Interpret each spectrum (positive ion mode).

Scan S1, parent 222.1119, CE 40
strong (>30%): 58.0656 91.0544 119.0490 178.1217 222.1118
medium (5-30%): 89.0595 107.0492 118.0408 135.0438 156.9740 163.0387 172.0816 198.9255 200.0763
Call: Composition C12H16NO3+; not identified further. (p = 1.00). Elutes at 202 s.
Peak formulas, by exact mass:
- 58.0656 = C3H8N+
- 91.0544 = C7H7+
- 107.0492 = C7H7O+
- 118.0408 = C8H6O+•
- 119.0490 = C8H7O+
- 135.0438 = C8H7O2+ (loss of C4H9NO)
- 163.0387 = C9H7O3+ (loss of C3H9N)
- 222.1118 = C12H16NO3+ precursor
Candidates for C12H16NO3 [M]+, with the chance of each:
- C[N+](C)(C)CC(=O)c1ccc(C(=O)O)cc1 (in silico) (14%)
- C[N+](C)(C)C(C(=O)O)C(=O)c1ccccc1 (in silico) (3%)
- none of these (83%)

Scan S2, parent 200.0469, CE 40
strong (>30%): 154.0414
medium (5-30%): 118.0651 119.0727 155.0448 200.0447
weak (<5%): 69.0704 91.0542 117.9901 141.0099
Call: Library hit: Fenclonine; C9H10ClNO2; [M+H]+; NC(Cc1ccc(Cl)cc1)C(=O)O. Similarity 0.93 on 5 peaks. Elutes at 204 s.
Peak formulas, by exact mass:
- 118.0651 = C8H8N+ (loss of CH3ClO2)
- 119.0727 = C8H9N+•
- 141.0099 = C7H6ClO+ (loss of C2H5NO)
- 154.0414 = C8H9ClN+ (loss of CH2O2)

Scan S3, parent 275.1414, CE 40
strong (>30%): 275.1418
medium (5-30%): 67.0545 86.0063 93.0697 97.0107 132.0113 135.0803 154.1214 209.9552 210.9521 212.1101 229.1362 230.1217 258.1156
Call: Ion C12H23N2O3S+, likely [M+H]+ of C12H22N2O3S; structure open. Likely class: Carboxylic acids and derivatives. (p = 0.78). Elutes at 203 s.
Peak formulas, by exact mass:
- 67.0545 = C5H7+
- 86.0063 = C3H4NS+
- 93.0697 = C7H9+
- 97.0107 = C5H5S+
- 132.0113 = C4H6NO2S+
- 135.0803 = C9H11O+
- 212.1101 = C11H18NOS+ (loss of CH5NO2)
- 229.1362 = C11H21N2OS+ (loss of CH2O2)
- 230.1217 = C11H20NO2S+ (loss of CH3NO)
- 258.1156 = C12H20NO3S+ (loss of NH3)
- 275.1418 = C12H23N2O3S+ precursor
Candidates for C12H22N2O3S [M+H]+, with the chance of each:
- NC(=O)CCCCCCCC1NC(C(=O)O)CS1 (in silico) (13%)
- none of these (87%)

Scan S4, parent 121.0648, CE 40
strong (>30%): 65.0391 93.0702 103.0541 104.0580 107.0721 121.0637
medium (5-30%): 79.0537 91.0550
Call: Composition C8H9O+; not identified further. (p = 1.00). Elutes at 204 s.
Peak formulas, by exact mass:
- 65.0391 = C5H5+ (loss of C3H4O)
- 79.0537 = C6H7+ (loss of C2H2O)
- 91.0550 = C7H7+ (loss of CH2O)
- 93.0702 = C7H9+ (loss of CO)
- 103.0541 = C8H7+ (loss of H2O)
- 121.0637 = C8H9O+ precursor

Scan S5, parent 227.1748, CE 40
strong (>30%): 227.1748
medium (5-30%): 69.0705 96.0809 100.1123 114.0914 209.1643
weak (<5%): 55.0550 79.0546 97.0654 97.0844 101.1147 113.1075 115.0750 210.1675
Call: Composition C12H23N2O2+; not identified further. (p = 0.99). Elutes at 202 s.
Peak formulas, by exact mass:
- 55.0550 = C4H7+
- 69.0705 = C5H9+
- 79.0546 = C6H7+
- 96.0809 = C6H10N+
- 97.0654 = C6H9O+
- 100.1123 = C6H14N+
- 113.1075 = C6H13N2+
- 114.0914 = C6H12NO+
- 209.1643 = C12H21N2O+ (loss of H2O)
- 227.1748 = C12H23N2O2+ precursor

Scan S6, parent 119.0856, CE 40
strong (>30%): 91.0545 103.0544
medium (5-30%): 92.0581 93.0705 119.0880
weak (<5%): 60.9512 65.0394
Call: Composition C9H11+; not identified further. May be an in-source fragment. (p = 1.00). Elutes at 204 s.
Peak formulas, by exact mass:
- 91.0545 = C7H7+ (loss of C2H4)
- 93.0705 = C7H9+ (loss of C2H2)
- 103.0544 = C8H7+ (loss of CH4)

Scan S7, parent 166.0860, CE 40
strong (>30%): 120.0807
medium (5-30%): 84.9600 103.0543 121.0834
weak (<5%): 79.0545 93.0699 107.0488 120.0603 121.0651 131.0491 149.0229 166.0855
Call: [M+H]+, C9H11NO2, C(=O)(O)C(N)Cc1ccccc1, Phenylalanine [level 2] A positional isomer or stereoisomer could give the same spectrum. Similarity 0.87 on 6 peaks. Elutes at 204 s.
Peak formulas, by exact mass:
- 79.0545 = C6H7+ (loss of C3H5NO2)
- 93.0699 = C7H9+ (loss of C2H3NO2)
- 103.0543 = C8H7+ (loss of CH5NO2)
- 107.0488 = C7H7O+ (loss of C2H5NO)
- 120.0807 = C8H10N+ (loss of CH2O2)
- 131.0491 = C9H7O+ (loss of H2O + NH3)
- 166.0855 = C9H12NO2+ precursor

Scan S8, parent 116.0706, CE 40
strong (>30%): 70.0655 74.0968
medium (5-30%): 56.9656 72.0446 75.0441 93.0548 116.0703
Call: Ion C5H10NO2+, likely [M+H]+ of C5H9NO2; structure open. (p = 0.93). Elutes at 203 s.
Peak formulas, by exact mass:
- 70.0655 = C4H8N+ (loss of CH2O2)
- 72.0446 = C3H6NO+ (loss of C2H4O)
- 75.0441 = C3H7O2+ (loss of C2H3N)
- 116.0703 = C5H10NO2+ precursor
Candidates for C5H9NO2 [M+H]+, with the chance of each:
- Proline, O=C(O)C1CCCN1 (39%)
- 4-aminopent-4-enoic acid, C=C(N)CCC(=O)O (6%)
- 3-hydroxypiperidin-2-one, O=C1NCCCC1O (4%)
- none of these (51%)

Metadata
Sample origin: Homo sapiens
Mass spectrometer: Thermo Q Exactive HF-X Orbitrap
Study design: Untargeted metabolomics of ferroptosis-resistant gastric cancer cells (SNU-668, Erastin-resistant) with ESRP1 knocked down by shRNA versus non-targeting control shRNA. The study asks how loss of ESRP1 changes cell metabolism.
Strain: SNU-668 Erastin-resistant
Genotype: non-targeting control shRNA
Material: gastric cancer cells
Method: positive ion mode
Sample: treatment: Control
Study: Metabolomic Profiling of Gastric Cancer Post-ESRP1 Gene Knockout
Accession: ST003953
